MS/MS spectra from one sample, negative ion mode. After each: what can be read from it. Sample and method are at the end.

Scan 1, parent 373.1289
59.014 (0.501) [C2H3O2-]; 71.014 (0.047) [C3H3O2-]; 108.022 (0.066) [C6H4O2-•]; 109.030 (0.133) [C6H5O2-]; 123.009 (0.123); 123.045 (0.051) [C7H7O2-]; 124.017 (0.071) [C6H4O3-•]; 134.037 (0.116) [C8H6O2-•]; 136.016 (0.106) [C7H4O3-•]; 137.025 (0.076) [C7H5O3-]; 146.037 (0.062); 147.045 (0.160) [C9H7O2-]; 148.017 (0.121); 149.061 (0.046) [C9H9O2-]; 151.040 (0.124) [C8H7O3-]; 159.045 (0.040) [C10H7O2-]; 161.024 (0.074) [C9H5O3-]; 162.032 (0.070) [C9H6O3-•]; 163.040 (0.102) [C9H7O3-]; 174.032 (0.057); 175.039 (0.049); 177.055 (0.042) [C10H9O3- loss of C10H12O4]; 179.071 (0.064) [C10H11O3- loss of C10H10O4]; 181.051 (0.067) [C9H9O4- loss of C11H12O3]; 188.048 (0.127) [C11H8O3-•]; 254.058 (0.081) [C15H10O4-•]; 269.082 (0.125) [C16H13O4- loss of C4H8O3]; 298.084 (0.267); 310.086 (0.053); 313.108 (0.649) [C18H17O5- loss of C2H4O2]; 314.111 (0.067); 325.108 (0.059) [C19H17O5- loss of CH4O2]; 343.118 (0.402) [C19H19O6- loss of CH2O]; 344.121 (0.039); 358.105 (0.067); 373.129 (1.000) [precursor]
Result: Composition C20H21O7-; not identified further. CE 27.5.

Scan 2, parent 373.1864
59.014 (1.000) [C2H3O2-]; 71.014 (0.071) [C3H3O2-]; 73.029 (0.031); 85.030 (0.021); 89.024 (0.038); 101.024 (0.045) [C4H5O3-]; 113.025 (0.039); 132.045 (0.035); 152.072 (0.034); 341.114 (0.042)
Result: Likely formula C18H30O8 ([M-H]-, ion C18H29O8-). CE 27.5.

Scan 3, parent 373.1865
59.014 (1.000) [C2H3O2-]; 71.014 (0.049) [C3H3O2-]; 73.029 (0.021); 89.024 (0.033); 101.024 (0.030); 113.024 (0.028)
Result: Likely formula C18H30O8 ([M-H]-, ion C18H29O8-). CE 27.5.

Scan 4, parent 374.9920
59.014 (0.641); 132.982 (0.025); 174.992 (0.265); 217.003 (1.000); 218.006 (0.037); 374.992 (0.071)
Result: Not annotated. CE 27.5.

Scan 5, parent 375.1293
59.014 (0.327) [C2H3O2-]; 65.040 (0.044) [C5H5-]; 71.014 (0.189) [C3H3O2-]; 85.029 (0.042) [C4H5O2-]; 87.009 (0.097) [C3H3O3-]; 89.024 (0.191) [C3H5O3-]; 93.035 (0.110) [C6H5O-]; 95.050 (0.022); 101.024 (0.098) [C4H5O3-]; 113.025 (0.068) [C5H5O3-]; 119.035 (0.048) [C4H7O4-]; 121.066 (0.152) [C8H9O-]; 125.061 (1.000) [C7H9O2-]; 126.064 (0.033); 151.076 (0.333) [C9H11O2-]; 152.080 (0.021); 169.087 (0.175) [C9H13O3-]; 179.056 (0.022); 213.077 (0.858) [C10H13O5- loss of C6H10O5]; 214.080 (0.056); 375.129 (0.294) [precursor]
Result: Likely formula C16H24O10 ([M-H]-, ion C16H23O10-). CE 27.5.
Chance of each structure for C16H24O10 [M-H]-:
loganic acid, CC1C(O)CC2C(C(=O)O)=COC(OC3OC(CO)C(O)C(O)C3O)C21 (0.30)
Demethylsecologanol, C=CC1C(OC2OC(CO)C(O)C(O)C2O)OC=C(C(=O)O)C1CCO (0.09)
Adoxosidic acid, O=C(O)C1=COC(OC2OC(CO)C(O)C(O)C2O)C2C(CO)CCC12 (0.04)
none of these (0.57)

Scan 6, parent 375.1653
55.019 (0.033) [C3H3O-]; 57.034 (0.038) [C3H5O-]; 58.006 (0.027); 59.014 (0.664) [C2H3O2-]; 61.988 (0.031); 71.014 (0.386) [C3H3O2-]; 72.993 (0.032) [C2HO3-]; 73.029 (0.093) [C3H5O2-]; 83.014 (0.065) [C4H3O2-]; 85.030 (0.167) [C4H5O2-]; 87.009 (0.038) [C3H3O3-]; 89.024 (0.308) [C3H5O3-]; 93.035 (0.021); 95.014 (0.031) [C5H3O2-]; 99.009 (0.028); 101.024 (0.332) [C4H5O3-]; 111.009 (0.017); 113.024 (0.177) [C5H5O3-]; 119.035 (0.163) [C4H7O4-]; 125.061 (0.019); 143.035 (0.021) [C6H7O4-]; 150.032 (0.032); 153.093 (0.018); 161.045 (0.076) [C6H9O5-]; 165.056 (0.033); 177.092 (0.074) [C11H13O2- loss of C6H14O7]; 179.056 (0.071) [C6H11O6- loss of C11H16O3]; 195.103 (0.016) [C11H15O3- loss of C6H12O6]; 212.083 (0.064); 241.073 (0.026); 255.088 (0.298); 256.092 (0.022); 327.125 (0.069); 357.155 (0.209) [C17H25O8- loss of H2O]; 358.160 (0.018); 375.166 (1.000) [precursor]
Result: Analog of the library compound (CC1=C(COC2OC(CO)C(O)C(O)C2O)C(C(CO)C(=O)O)CC1); mass difference +14.0157, +CH2. That gives C17H28O9 ([M-H]-). Reads as one more CH2 (methylated form or homolog). The link is tentative. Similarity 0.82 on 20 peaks. CE 27.5.

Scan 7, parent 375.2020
59.014 (1.000) [C2H3O2-]; 71.014 (0.050) [C3H3O2-]; 85.029 (0.029); 101.024 (0.036); 113.024 (0.024); 161.045 (0.025); 333.191 (0.055)
Result: Composition C18H31O8-; not identified further. CE 27.5.

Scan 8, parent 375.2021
59.014 (1.000) [C2H3O2-]; 71.014 (0.039); 85.029 (0.033); 101.024 (0.037); 113.025 (0.024); 161.046 (0.020); 333.191 (0.041)
Result: Composition C18H31O8-; not identified further. CE 27.5.

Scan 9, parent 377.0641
59.014 (0.021); 135.045 (1.000) [C8H7O2-]; 136.048 (0.052); 179.035 (0.064) [C9H7O4- loss of C6H11ClO5]; 297.098 (0.055) [C14H17O7- loss of CHClO2]; 341.087 (0.193); 342.090 (0.024); 377.063 (0.036) [precursor]
Result: Likely formula C15H18O9 ([M+Cl]-, ion C15H18ClO9-). CE 27.5.

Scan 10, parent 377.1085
59.014 (0.210) [C2H3O2-]; 61.988 (0.145); 69.035 (0.060) [C4H5O-]; 70.888 (0.036); 71.014 (0.102) [C3H3O2-]; 72.993 (0.044) [C2HO3-]; 89.024 (0.075) [C3H5O3-]; 93.035 (0.182) [C6H5O-]; 95.050 (0.076) [C6H7O-]; 97.066 (0.103) [C6H9O-]; 101.025 (0.065) [C4H5O3-]; 107.050 (0.083) [C7H7O-]; 109.066 (0.059) [C7H9O-]; 119.035 (0.038); 123.045 (0.040) [C7H7O2-]; 125.061 (0.488) [C7H9O2-]; 126.064 (0.038); 135.045 (0.866) [C8H7O2-]; 151.040 (0.042) [C8H7O3-]; 153.056 (1.000) [C8H9O3-]; 179.035 (0.117) [C9H7O4- loss of C6H14O7]; 197.045 (0.383) [C9H9O5- loss of C6H12O6]; 201.213 (0.035); 214.078 (0.037); 215.056 (0.181) [C9H11O6- loss of C6H10O5]; 242.784 (0.033); 295.081 (0.032); 301.259 (0.037); 317.124 (0.052); 341.087 (0.181); 377.106 (0.128) [precursor]
Result: Composition C15H21O11-; not identified further. CE 27.5.

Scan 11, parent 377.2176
59.014 (1.000) [C2H3O2-]; 71.014 (0.030); 85.029 (0.023); 101.024 (0.036); 335.207 (0.037)
Result: Likely formula C18H34O8 ([M-H]-, ion C18H33O8-). Likely class: Fatty Acyls. CE 27.5.

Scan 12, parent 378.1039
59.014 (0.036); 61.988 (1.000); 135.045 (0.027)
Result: Level 4: C14H20NO11-. CE 27.5.

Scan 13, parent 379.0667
55.019 (0.041) [C3H3O-]; 59.014 (0.089) [C2H3O2-]; 69.035 (1.000) [C4H5O-]; 71.014 (0.029); 72.993 (0.022); 79.019 (0.044) [C5H3O-]; 85.030 (0.024); 95.014 (0.033); 97.029 (0.178) [C5H5O2-]; 99.009 (0.268) [C4H3O3-]; 123.009 (0.020); 134.038 (0.051); 141.019 (0.088) [C6H5O4-]; 185.009 (0.498) [C7H5O6- loss of C10H10O4]; 193.050 (0.046); 209.118 (0.036); 379.065 (0.044) [precursor]
Result: Likely formula C17H16O10 ([M-H]-, ion C17H15O10-). CE 27.5.

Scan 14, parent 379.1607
58.006 (0.035); 59.014 (1.000) [C2H3O2-]; 71.014 (0.527) [C3H3O2-]; 72.993 (0.037) [C2HO3-]; 73.029 (0.032) [C3H5O2-]; 83.014 (0.022) [C4H3O2-]; 85.030 (0.102) [C4H5O2-]; 87.009 (0.028) [C3H3O3-]; 89.024 (0.753) [C3H5O3-]; 95.014 (0.028) [C5H3O2-]; 101.024 (0.271) [C4H5O3-]; 113.024 (0.212) [C5H5O3-]; 119.035 (0.266) [C4H7O4-]; 131.035 (0.036) [C5H7O4-]; 135.045 (0.155); 143.035 (0.049) [C6H7O4-]; 149.045 (0.028) [C5H9O5-]; 161.045 (0.057) [C6H9O5-]; 179.056 (0.154) [C6H11O6-]; 199.097 (0.309) [C10H15O4- loss of C6H12O6]; 200.101 (0.020); 341.090 (0.031); 379.161 (0.228) [precursor]
Result: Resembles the [M-H]- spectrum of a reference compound (CC1=C(COC2OC(CO)C(O)C(O)C2O)C(C(CO)C(=O)O)CC1, m/z 361.1504); the precursor differs by +H2O. That gives C16H27O10-. Reads as water added: a hydrated form, or a less dehydrated ion of the same compound. The scaffold is a hypothesis. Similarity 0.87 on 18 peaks. CE 27.5.

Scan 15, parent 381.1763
59.014 (1.000) [C2H3O2-]; 61.988 (0.167); 71.014 (0.110) [C3H3O2-]; 73.029 (0.028); 85.029 (0.037); 89.024 (0.044) [C3H5O3-]; 101.024 (0.092) [C4H5O3-]; 113.025 (0.053) [C5H5O3-]; 119.035 (0.022); 161.045 (0.116) [C6H9O5-]; 321.155 (0.308); 322.159 (0.029)
Result: Composition C16H29O10-; not identified further. CE 27.5.

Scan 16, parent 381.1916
58.006 (0.007); 59.014 (0.084) [C2H3O2-]; 61.988 (0.024); 69.035 (0.020) [C4H5O-]; 71.014 (0.030) [C3H3O2-]; 73.029 (0.010); 85.029 (0.007); 87.009 (0.011); 89.024 (0.007); 101.024 (0.014) [C4H5O3-]; 113.061 (0.008); 137.097 (0.027) [C9H13O-]; 161.045 (0.007); 217.160 (0.010); 245.191 (0.017) [C17H25O- loss of C3H4O6]; 249.134 (0.014); 255.175 (0.008); 257.190 (0.007); 263.201 (0.007); 273.185 (0.014); 275.201 (0.009); 291.196 (0.007); 293.086 (0.012); 319.192 (0.015) [C19H27O4- loss of CH2O3]; 321.155 (0.014); 335.185 (0.008); 337.202 (0.348) [C19H29O5- loss of CO2]; 338.205 (0.050); 381.191 (1.000) [precursor]
Result: Likely formula C20H30O7 ([M-H]-, ion C20H29O7-). CE 27.5.

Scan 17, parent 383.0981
59.014 (0.150) [C2H3O2-]; 61.988 (0.222); 71.014 (0.104) [C3H3O2-]; 73.029 (0.033); 75.009 (0.711) [C2H3O3-]; 83.014 (0.025); 85.030 (0.038); 87.009 (0.022); 89.024 (0.066) [C3H5O3-]; 101.024 (0.093) [C4H5O3-]; 113.024 (0.033); 117.019 (0.028); 117.035 (0.147) [C8H5O-]; 119.035 (0.026); 119.050 (0.135) [C8H7O-]; 133.030 (0.055) [C8H5O2-]; 135.045 (0.057) [C8H7O2-]; 145.029 (0.683) [C9H5O2-]; 146.032 (0.034); 150.032 (0.043); 161.024 (0.151) [C9H5O3-]; 163.040 (0.125) [C9H7O3-]; 179.035 (0.046) [C9H7O4-]; 179.071 (0.024); 237.061 (1.000) [C8H13O8- loss of C9H6O2]; 238.066 (0.064); 339.108 (0.027); 383.098 (0.665) [precursor]
Result: Composition C17H19O10-; not identified further. CE 27.5.

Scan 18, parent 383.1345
163.040 (0.023); 164.048 (1.000) [C9H8O3-•]; 165.051 (0.061); 179.071 (0.870) [C10H11O3-]; 180.075 (0.052)
Result: Likely formula C18H24O9 ([M-H]-, ion C18H23O9-). CE 27.5.

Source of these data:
Study organism: Forsythia viridissima
MS platform: Q Exactive
Data set: Reference metabolome of Forsythia viridissima, several tissues, redundant spectra removed
